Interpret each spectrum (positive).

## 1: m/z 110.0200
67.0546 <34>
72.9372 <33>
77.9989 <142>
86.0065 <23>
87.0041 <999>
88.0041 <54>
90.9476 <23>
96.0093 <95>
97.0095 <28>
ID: Unknown. Retention 5.8 min.

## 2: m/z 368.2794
60.0812 <151> C3H10N+
67.0547 <42> C5H7+
69.0702 <481> C5H9+
81.0696 <37>
83.0855 <38>
85.0285 <999> C4H5O2+
95.0855 <169> C7H11+
97.1013 <63> C7H13+
109.1011 <147> C8H13+
111.1167 <31>
133.1012 <52> C10H13+
135.1162 <34>
139.1118 <34>
147.1167 <35>
149.1326 <56> C11H17+
151.1117 <68> C10H15O+
161.1314 <35>
161.9597 <34>
171.0650 <125> C8H11O4+
189.1632 <46> C14H21+
265.1640 <32>
294.8531 <35>
ID: Composition C21H38NO4+; not identified further. Likely class: Fatty Acyls. Retention 5.1 min.

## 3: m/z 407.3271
63.8937 <13>
76.0451 <12>
81.0699 <15>
84.0809 <999> C5H10N+
85.0846 <22>
89.0294 <16>
95.0854 <25>
99.9040 <14>
107.0857 <24>
109.1012 <21>
121.1011 <28>
130.0863 <127> C6H12NO2+
147.1135 <72> C6H15N2O2+
149.1458 <15>
248.1484 <14>
344.2940 <63> C23H38NO+
405.7488 <15>
407.3246 <141> C24H43N2O3+ precursor
ID: Ion C24H43N2O3+, likely [M+H]+ of C24H42N2O3; structure open. Likely class: Carboxylic acids and derivatives. Retention 5.6 min.

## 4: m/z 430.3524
56.9367 <50>
69.0702 <57> C5H9+
71.0858 <80> C5H11+
81.0699 <113> C6H9+
85.0285 <999> C4H5O2+
95.0855 <63> C7H11+
107.0852 <99> C8H11+
193.8881 <77>
214.7633 <70>
375.0497 <71>
430.3522 <541> C24H48NO5+ precursor
ID: Best ion formula, uncertain: C24H48NO5+. Retention 5.4 min.

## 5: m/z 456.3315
60.0812 <228> C3H10N+
67.0545 <61> C5H7+
69.0701 <43> C5H9+
81.0700 <90> C6H9+
83.0856 <50> C6H11+
85.0285 <968> C4H5O2+
93.0698 <85> C7H9+
95.0855 <86> C7H11+
107.0854 <67> C8H11+
109.1011 <50> C8H13+
121.1012 <213> C9H13+
133.1008 <39> C10H13+
135.1167 <168> C10H15+
144.1017 <80> C7H14NO2+
147.1168 <44> C11H15+
149.1324 <58> C11H17+
161.1324 <41> C12H17+
259.2050 <41>
277.2158 <187> C18H29O2+
361.2372 <48> C22H33O4+
379.2484 <80> C22H35O5+
456.3316 <999> C25H46NO6+ precursor
ID: CAR 18:2;O2, C25H45NO6, [M+H]+; acylcarnitine by its class-specific fragments. Retention 5.2 min.

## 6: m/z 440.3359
60.0813 <175> C3H10N+
67.0545 <192> C5H7+
69.0701 <80> C5H9+
81.0700 <361> C6H9+
85.0285 <999> C4H5O2+
93.0700 <85> C7H9+
95.0855 <299> C7H11+
107.0854 <92> C8H11+
109.1011 <205> C8H13+
119.0857 <92> C9H11+
121.1011 <108> C9H13+
123.1170 <101> C9H15+
133.1010 <104> C10H13+
135.1170 <87> C10H15+
145.1011 <49> C11H13+
147.1170 <91> C11H15+
159.1160 <72> C12H15+
175.1480 <78> C13H19+
177.0547 <78> C10H9O3+
187.1479 <48> C14H19+
422.3259 <260> C25H44NO4+
440.3364 <416> C25H46NO5+ precursor
ID: acylcarnitine; CAR 18:2;O; C25H45NO5; [M+H]+. Retention 5.3 min.

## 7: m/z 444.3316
57.0702 <37>
60.0812 <197> C3H10N+
67.0545 <20>
69.0704 <42> C5H9+
71.0859 <19>
81.0701 <64> C6H9+
83.0859 <17>
85.0285 <999> C4H5O2+
95.0853 <77> C7H11+
97.1012 <46> C7H13+
109.1012 <46> C8H13+
121.1013 <55> C9H13+
123.1167 <44> C9H15+
135.1171 <53> C10H15+
144.1018 <62> C7H14NO2+
149.1322 <24>
219.2111 <48> C16H27+
237.2213 <42> C16H29O+
265.2157 <22>
301.2363 <261> C17H33O4+
367.2473 <42> C21H35O5+
444.3315 <910> C24H46NO6+ precursor
ID: CAR 17:1;O2, C24H45NO6, [M+H]+; acylcarnitine by its class-specific fragments. Only the carbons, unsaturation and extra oxygens of the chain are known. Retention 5.2 min.

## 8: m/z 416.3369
55.0550 <16>
60.0812 <82> C3H10N+
69.0701 <22>
81.0700 <26>
83.0853 <17>
85.0285 <805> C4H5O2+
91.0540 <23>
95.0858 <25>
97.1013 <19>
109.1008 <17>
119.0854 <999> C9H11+
120.0888 <283>
130.0496 <21>
137.0832 <38>
226.1697 <17>
339.2537 <35>
416.3371 <352> C23H46NO5+ precursor
ID: acylcarnitine; CAR 16:0;O; C23H45NO5; [M+H]+. Retention 5.3 min.

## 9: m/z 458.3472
57.0704 <25>
60.0812 <203> C3H10N+
69.0701 <23>
71.0859 <23>
81.0700 <62> C6H9+
83.0856 <32>
85.0285 <999> C4H5O2+
95.0854 <78> C7H11+
97.1013 <33>
109.1011 <40>
121.1011 <41> C9H13+
123.1170 <27>
135.1168 <34>
144.1017 <48> C7H14NO2+
149.1327 <31>
163.1486 <23>
233.2262 <43> C17H29+
251.2369 <50> C17H31O+
279.2315 <31>
315.2529 <226> C18H35O4+
381.2612 <26>
458.3474 <718> C25H48NO6+ precursor
ID: Fragments are those of a acylcarnitine. Mass fits CAR 18:1;O2, C25H47NO6, as [M+H]+. Only the carbons, unsaturation and extra oxygens of the chain are known. Retention 5.5 min.

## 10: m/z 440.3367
55.0547 <17>
57.0704 <12>
60.0813 <137> C3H10N+
67.0545 <59> C5H7+
69.0701 <28>
79.0546 <15>
81.0703 <110> C6H9+
83.0857 <20>
85.0285 <999> C4H5O2+
93.0699 <17>
95.0854 <118> C7H11+
107.0855 <48> C8H11+
109.1013 <53> C8H13+
119.0856 <13>
121.1014 <27>
131.0854 <17>
133.1007 <14>
135.1167 <24>
144.1019 <45> C7H14NO2+
145.0492 <63> C6H9O4+
219.2104 <18>
440.3368 <576> C25H46NO5+ precursor
ID: CAR 18:2;O, C25H45NO5, [M+H]+; acylcarnitine by its class-specific fragments. Retention 5.8 min.

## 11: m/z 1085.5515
85.0285 <440> C4H5O2+
91.0389 <164> C3H7O3+
95.0855 <250> C7H11+
97.0284 <140> C5H5O2+
101.0231 <126> C4H5O3+
107.0855 <155> C8H11+
109.1012 <233> C8H13+
127.0389 <528> C6H7O3+
135.1167 <148> C10H15+
141.0181 <365> C6H5O4+
145.0494 <941> C6H9O4+
149.1325 <167> C11H17+
161.1326 <167> C12H17+
163.0601 <275> C6H11O5+
175.1483 <128> C13H19+
177.1636 <195> C13H21+
189.1637 <197> C14H21+
201.1635 <276> C15H21+
203.1794 <250> C15H23+
217.1949 <265> C16H25+
405.3512 <265> C30H45+
423.3616 <999> C30H47O+
ID: Composition C54H85O22+; not identified further. Retention 5.2 min.

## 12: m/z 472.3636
59.0332 <43>
60.0812 <112> C3H10N+
67.0545 <68> C5H7+
81.0700 <90> C6H9+
85.0286 <999> C4H5O2+
95.0851 <75> C7H11+
97.1015 <84> C7H13+
109.1013 <74> C8H13+
120.9169 <50>
121.1005 <62> C9H13+
131.0097 <57>
243.2422 <60>
329.2686 <115> C19H37O4+
362.8888 <62>
472.3625 <783> C26H50NO6+ precursor
ID: Fragments are those of a acylcarnitine. Mass fits CAR 19:1;O2, C26H49NO6, as [M+H]+. Retention 5.8 min.

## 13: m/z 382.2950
55.0547 <37>
60.0812 <251> C3H10N+
69.0702 <660> C5H9+
81.0700 <62> C6H9+
83.0856 <80> C6H11+
85.0285 <999> C4H5O2+
95.0855 <55> C7H11+
97.1012 <60> C7H13+
107.0855 <26>
109.1011 <206> C8H13+
111.1168 <36>
121.1011 <26>
123.1167 <192> C9H15+
139.1116 <46> C9H15O+
144.1018 <67> C7H14NO2+
147.1167 <32>
153.1274 <55> C10H17O+
165.1274 <30>
203.1794 <49> C15H23+
241.1433 <31>
255.1586 <39>
382.2950 <773> C22H40NO4+ precursor
ID: acylcarnitine; CAR 15:2; C22H39NO4; [M+H]+. Retention 5.4 min.

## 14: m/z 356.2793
60.0448 <144> C2H6NO+
60.0812 <90> C3H10N+
67.0545 <58> C5H7+
69.0702 <44> C5H9+
81.0700 <107> C6H9+
83.0856 <45> C6H11+
85.0285 <947> C4H5O2+
93.0699 <31>
95.0855 <148> C7H11+
97.1014 <35>
107.0855 <27>
109.1011 <74> C8H13+
121.1010 <40> C9H13+
123.1166 <31>
135.1167 <33>
144.1019 <25>
147.1167 <26>
158.1541 <25>
296.2579 <61> C18H34NO2+
297.2052 <60> C17H29O4+
314.2678 <106> C18H36NO3+
356.2793 <999> C20H38NO4+ precursor
ID: Level 3: CAR 13:1 | C20H37NO4 | [M+H]+. Retention 5.3 min.

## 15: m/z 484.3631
60.0812 <356> C3H10N+
67.0544 <85> C5H7+
79.0544 <51> C6H7+
81.0700 <77> C6H9+
85.0285 <835> C4H5O2+
93.0701 <53> C7H9+
95.0854 <150> C7H11+
107.0853 <71> C8H11+
121.1010 <235> C9H13+
134.0643 <40>
135.1169 <80> C10H15+
149.1328 <56> C11H17+
305.2470 <90> C20H33O2+
484.3636 <999> C27H50NO6+ precursor
ID: acylcarnitine; CAR 20:2;O2; C27H49NO6; [M+H]+. Retention 5.7 min.

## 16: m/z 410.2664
69.0702 <35>
81.0701 <64> C6H9+
82.9011 <31>
83.0856 <41> C6H11+
95.0854 <72> C7H11+
109.0652 <37>
119.0855 <41> C9H11+
147.0950 <33>
155.0101 <47> C3H8O5P+
206.8591 <38>
238.2528 <999> C16H32N+
238.2772 <33>
239.2570 <139>
256.2631 <446> C16H34NO+
392.2533 <70>
410.2681 <166> C19H41NO6P+ precursor
ID: [M+H]+ of LPE O-14:1, C19H40NO6P. Retention 5.8 min.

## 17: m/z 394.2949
60.0812 <187> C3H10N+
67.0546 <137> C5H7+
69.0702 <28>
79.0545 <19>
81.0700 <160> C6H9+
85.0285 <999> C4H5O2+
93.0698 <44> C7H9+
95.0856 <178> C7H11+
107.0853 <19>
109.1012 <116> C8H13+
121.1009 <37>
123.1167 <34>
126.0523 <38>
133.1011 <30>
135.1164 <41> C10H15+
144.1015 <47> C7H14NO2+
149.1326 <16>
173.1322 <17>
268.2643 <15>
335.3040 <28>
353.1995 <15>
394.2949 <559> C23H40NO4+ precursor
ID: CAR 16:3, C23H39NO4, [M+H]+; acylcarnitine by its class-specific fragments. Retention 5.6 min.

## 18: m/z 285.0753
55.0547 <51> C4H7+
62.9307 <46>
65.0537 <48>
165.0185 <946> C8H5O4+
183.0286 <999> C8H7O5+
239.0900 <73>
285.0749 <153> C16H13O5+ precursor
ID: Composition C16H13O5+; not identified further. Retention 5.8 min.

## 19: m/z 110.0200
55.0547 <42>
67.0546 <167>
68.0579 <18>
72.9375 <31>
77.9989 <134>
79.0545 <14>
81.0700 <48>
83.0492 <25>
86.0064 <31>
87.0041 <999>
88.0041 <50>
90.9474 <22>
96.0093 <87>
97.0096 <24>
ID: Not annotated. Retention 5.3 min.

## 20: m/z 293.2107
67.0547 <123> C5H7+
69.0702 <90> C5H9+
71.0860 <207> C5H11+
81.0700 <275> C6H9+
83.0857 <99> C6H11+
91.0543 <88> C7H7+
93.0700 <202> C7H9+
95.0490 <398> C6H7O+
95.0856 <332> C7H11+
99.0808 <85> C6H11O+
107.0852 <95> C8H11+
109.0649 <109> C7H9O+
109.1015 <76> C8H13+
119.0853 <73> C9H11+
121.1011 <114> C9H13+
131.0855 <81> C10H11+
137.0959 <94> C9H13O+
151.1119 <905> C10H15O+
163.1118 <75> C11H15O+
177.1284 <67>
275.2002 <275> C18H27O2+
293.2103 <999> C18H29O3+ precursor
ID: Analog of FA 18:4; mass difference +15.9949, +O. So [M+H]+ of C18H28O3. The formula is firmer than the structure. Retention 5.4 min.

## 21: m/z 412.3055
60.0811 <163> C3H10N+
67.0547 <125> C5H7+
69.0703 <128> C5H9+
79.0542 <86> C6H7+
81.0701 <160> C6H9+
85.0285 <226> C4H5O2+
93.0701 <182> C7H9+
95.0855 <297> C7H11+
107.0854 <138> C8H11+
109.1012 <263> C8H13+
110.1043 <22>
121.1011 <582> C9H13+
123.1168 <67> C9H15+
133.1007 <23>
135.1167 <245> C10H15+
136.1202 <28>
144.1019 <82> C7H14NO2+
149.1326 <62> C11H17+
159.1168 <29> C12H15+
191.1794 <233> C14H23+
209.1898 <75> C14H25O+
412.3052 <999> C23H42NO5+ precursor
ID: Composition C23H42NO5+; not identified further. Retention 5.4 min.

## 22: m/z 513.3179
152.0404 <9>
209.1148 <32> C10H18NaO3+
327.1929 <123> C19H28NaO3+
495.3084 <38> C29H44NaO5+
513.3185 <999> C29H46NaO6+ precursor
ID: Ion C29H46NaO6+, likely [M+Na]+ of C29H46O6; structure open. Retention 5.2 min.
Candidates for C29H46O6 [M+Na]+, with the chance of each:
- C=C(C)C(CC(O)C(C)(O)C1CCC2C3=CC(=O)C4CC(O)C(O)CC4(C)C3CCC21C)C(C)O, p=0.14
- other, p=0.86

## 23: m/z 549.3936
81.0700 <183> C6H9+
93.0702 <102> C7H9+
95.0855 <264> C7H11+
105.0699 <101> C8H9+
107.0860 <110> C8H11+
109.1011 <296> C8H13+
119.0859 <155> C9H11+
121.1016 <158> C9H13+
123.1172 <116> C9H15+
127.0388 <999> C6H7O3+
133.1014 <159> C10H13+
135.1172 <128> C10H15+
145.1015 <101> C11H13+
147.1175 <136> C11H15+
159.1174 <151> C12H15+
173.1333 <103> C13H17+
189.1640 <318> C14H21+
201.1637 <291> C15H21+
203.1791 <197> C15H23+
215.1805 <144>
229.1960 <102> C17H25+
405.3507 <331> C30H45+
ID: Composition C36H53O4+; not identified further. Likely class: Prenol lipids. Retention 5.3 min.

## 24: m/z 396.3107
55.0548 <29>
57.0340 <18>
60.0812 <146> C3H10N+
67.0546 <20>
69.0702 <66> C5H9+
81.0700 <40> C6H9+
83.0857 <39>
85.0285 <999> C4H5O2+
86.0316 <18>
95.0855 <37>
97.1011 <27>
109.1011 <22>
119.0856 <15>
121.1009 <12>
123.1165 <12>
133.1011 <18>
144.1019 <40> C7H14NO2+
147.1167 <14>
161.1321 <13>
217.1957 <23>
253.1949 <19>
396.3107 <461> C23H42NO4+ precursor
ID: Level 3: CAR 16:2 | C23H41NO4 | [M+H]+. Retention 5.9 min.

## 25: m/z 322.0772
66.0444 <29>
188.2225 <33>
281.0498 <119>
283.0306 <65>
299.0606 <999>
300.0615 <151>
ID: No confident match or formula. Retention 5.9 min.

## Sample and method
Sample origin: Mus musculus
Instrument: Q Exactive
Material: stool
Extract: methanol-water (1:1)
Strain: C57BL/6N
Sleep: ad libitum
Method: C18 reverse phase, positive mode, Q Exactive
Latitude and longitude as deposited: 42.06 N, 87.67 W
Treatment: MV
Time: necropsy
Project: ONR Primary - Stool
Repository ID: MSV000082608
